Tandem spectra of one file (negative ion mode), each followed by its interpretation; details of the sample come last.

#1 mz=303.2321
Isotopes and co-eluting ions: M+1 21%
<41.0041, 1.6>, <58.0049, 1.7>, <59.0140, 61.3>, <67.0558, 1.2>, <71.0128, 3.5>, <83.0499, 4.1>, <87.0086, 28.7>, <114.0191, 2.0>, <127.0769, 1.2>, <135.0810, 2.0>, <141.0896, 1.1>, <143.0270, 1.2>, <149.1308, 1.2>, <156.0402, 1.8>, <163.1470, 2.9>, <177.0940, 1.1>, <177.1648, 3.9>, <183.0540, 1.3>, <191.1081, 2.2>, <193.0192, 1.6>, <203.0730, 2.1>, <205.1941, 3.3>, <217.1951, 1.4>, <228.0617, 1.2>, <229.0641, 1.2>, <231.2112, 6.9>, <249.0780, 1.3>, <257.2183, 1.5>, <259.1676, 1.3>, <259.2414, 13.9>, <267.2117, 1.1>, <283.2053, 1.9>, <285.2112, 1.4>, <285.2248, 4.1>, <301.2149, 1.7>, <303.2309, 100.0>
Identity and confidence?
Composition C20H31O2-; not identified further. May be an in-source fragment. Retention time: 0.8 min. CE 30.
Annotated peaks: m/z 303.2309 C20H31O2- (precursor); m/z 285.2248 C20H29O- loss of H2O; m/z 259.2414 C19H31- loss of CO2; m/z 231.2112 C17H27- loss of C3H4O2; m/z 205.1941 C15H25- loss of C5H6O2; m/z 177.1648 C13H21-; m/z 83.0499 C5H7O-; m/z 71.0128 C3H3O2-; m/z 59.0140 C2H3O2-

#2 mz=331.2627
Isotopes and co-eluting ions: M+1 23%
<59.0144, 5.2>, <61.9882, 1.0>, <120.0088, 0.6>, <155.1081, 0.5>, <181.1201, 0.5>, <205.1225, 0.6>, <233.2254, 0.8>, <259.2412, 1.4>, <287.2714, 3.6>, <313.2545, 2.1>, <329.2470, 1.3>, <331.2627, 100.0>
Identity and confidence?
Composition C22H35O2-; not identified further. Retention time: 0.8 min. CE 30.
Annotated peaks: m/z 331.2627 C22H35O2- (precursor); m/z 313.2545 C22H33O- loss of H2O; m/z 287.2714 C21H35- loss of CO2; m/z 259.2412 C19H31- loss of C3H4O2; m/z 233.2254 C17H29- loss of C5H6O2; m/z 205.1225 C13H17O2-; m/z 155.1081 C9H15O2-; m/z 59.0144 C2H3O2-

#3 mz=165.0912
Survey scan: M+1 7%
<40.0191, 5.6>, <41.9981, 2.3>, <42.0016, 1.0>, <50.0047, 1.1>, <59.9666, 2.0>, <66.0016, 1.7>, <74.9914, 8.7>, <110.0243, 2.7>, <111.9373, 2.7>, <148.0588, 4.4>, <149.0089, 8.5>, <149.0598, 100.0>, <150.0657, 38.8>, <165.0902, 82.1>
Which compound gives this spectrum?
Likely formula C10H14O2 ([M-H]-, ion C10H13O2-). Retention time: 0.7 min. CE 30.
Annotated peaks: m/z 165.0902 C10H13O2- (precursor); m/z 149.0598 C9H9O2- loss of CH4
Structure candidates for C10H14O2 [M-H]-, most likely first: 0.25 4-tert-Butylcatechol, CC(C)(C)c1ccc(O)c(O)c1; 0.03 Tert-Butylhydroquinone, CC(C)(C)c1cc(O)ccc1O; 0.72 not listed

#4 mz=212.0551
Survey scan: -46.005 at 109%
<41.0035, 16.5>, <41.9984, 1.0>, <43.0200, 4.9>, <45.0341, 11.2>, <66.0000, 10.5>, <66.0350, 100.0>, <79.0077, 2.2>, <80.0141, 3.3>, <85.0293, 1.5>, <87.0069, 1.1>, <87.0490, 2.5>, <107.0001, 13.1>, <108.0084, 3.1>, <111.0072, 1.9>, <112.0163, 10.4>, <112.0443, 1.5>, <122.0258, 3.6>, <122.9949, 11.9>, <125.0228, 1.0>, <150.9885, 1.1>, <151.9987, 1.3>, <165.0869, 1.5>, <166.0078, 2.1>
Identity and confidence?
Composition C9H10NO5-; not identified further. Retention time: 0.8 min. CE 30.
Annotated peaks: m/z 107.0001 C2H3O5-; m/z 66.0350 C4H4N-; m/z 66.0000 C3NO-; m/z 45.0341 C2H5O-; m/z 43.0200 C2H3O-; m/z 41.0035 C2HO-

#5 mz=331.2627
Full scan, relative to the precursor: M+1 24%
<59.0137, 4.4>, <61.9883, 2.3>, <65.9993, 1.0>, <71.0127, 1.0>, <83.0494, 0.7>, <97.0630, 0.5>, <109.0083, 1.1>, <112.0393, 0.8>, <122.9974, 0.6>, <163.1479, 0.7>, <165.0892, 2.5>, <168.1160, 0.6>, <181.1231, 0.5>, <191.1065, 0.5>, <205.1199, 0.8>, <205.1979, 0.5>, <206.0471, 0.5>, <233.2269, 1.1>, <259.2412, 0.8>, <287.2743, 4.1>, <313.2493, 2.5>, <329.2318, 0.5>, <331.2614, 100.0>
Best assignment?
Composition C22H35O2-; not identified further. Retention time: 0.7 min. CE 30.
Annotated peaks: m/z 331.2614 C22H35O2- (precursor); m/z 287.2743 C21H35- loss of CO2; m/z 259.2412 C19H31- loss of C3H4O2; m/z 233.2269 C17H29- loss of C5H6O2; m/z 205.1979 C15H25-; m/z 191.1065 C12H15O2-; m/z 181.1231 C11H17O2-; m/z 163.1479 C12H19-; m/z 83.0494 C5H7O-; m/z 71.0127 C3H3O2-; m/z 59.0137 C2H3O2-

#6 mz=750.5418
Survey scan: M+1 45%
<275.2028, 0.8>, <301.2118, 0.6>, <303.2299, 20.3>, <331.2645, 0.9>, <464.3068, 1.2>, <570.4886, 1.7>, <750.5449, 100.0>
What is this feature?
[M-H]- of PE O-38:5, C43H78NO7P. Retention time: 0.7 min. CE 30.
Annotated peaks: m/z 750.5449 C43H77NO7P- (precursor); m/z 570.4886 C37H64NO3-; m/z 331.2645 C22H35O2-; m/z 303.2299 C20H31O2-; m/z 275.2028 C18H27O2-

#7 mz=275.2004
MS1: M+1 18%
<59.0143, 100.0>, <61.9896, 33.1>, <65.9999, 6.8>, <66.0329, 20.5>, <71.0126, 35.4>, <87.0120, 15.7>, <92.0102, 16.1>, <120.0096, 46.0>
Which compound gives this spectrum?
Composition C16H28NaO2-; not identified further. Another ion of the same compound would help confirm this. Retention time: 0.8 min. CE 30.
Annotated peaks: m/z 59.0143 C2H3O2-

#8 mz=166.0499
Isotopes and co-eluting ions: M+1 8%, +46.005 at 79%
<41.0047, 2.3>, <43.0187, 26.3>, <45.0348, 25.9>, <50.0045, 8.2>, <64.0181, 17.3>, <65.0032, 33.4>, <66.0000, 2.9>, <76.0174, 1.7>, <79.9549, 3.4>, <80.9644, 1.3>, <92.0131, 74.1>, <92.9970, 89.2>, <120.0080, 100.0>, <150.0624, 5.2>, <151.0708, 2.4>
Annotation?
Composition C8H8NO3-; not identified further. Retention time: 0.7 min. CE 30.
Annotated peaks: m/z 65.0032 C4HO-; m/z 64.0181 C4H2N-; m/z 50.0045 C3N-; m/z 45.0348 C2H5O-; m/z 43.0187 C2H3O-

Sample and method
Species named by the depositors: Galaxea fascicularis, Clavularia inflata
Mass spectrometer: ABI Sciex 6600 TripleTOF
Study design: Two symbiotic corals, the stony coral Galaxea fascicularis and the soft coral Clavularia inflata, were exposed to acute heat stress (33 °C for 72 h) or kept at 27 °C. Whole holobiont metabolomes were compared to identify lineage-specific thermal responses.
Sample: treatment: control (27 °C); time: 72 h; method: HILIC, negative mode; material: whole coral holobiont; chromatography: HILIC; ACQUITY UPLC BEH Amide (100 x 2.1mm,1.7um)
Project: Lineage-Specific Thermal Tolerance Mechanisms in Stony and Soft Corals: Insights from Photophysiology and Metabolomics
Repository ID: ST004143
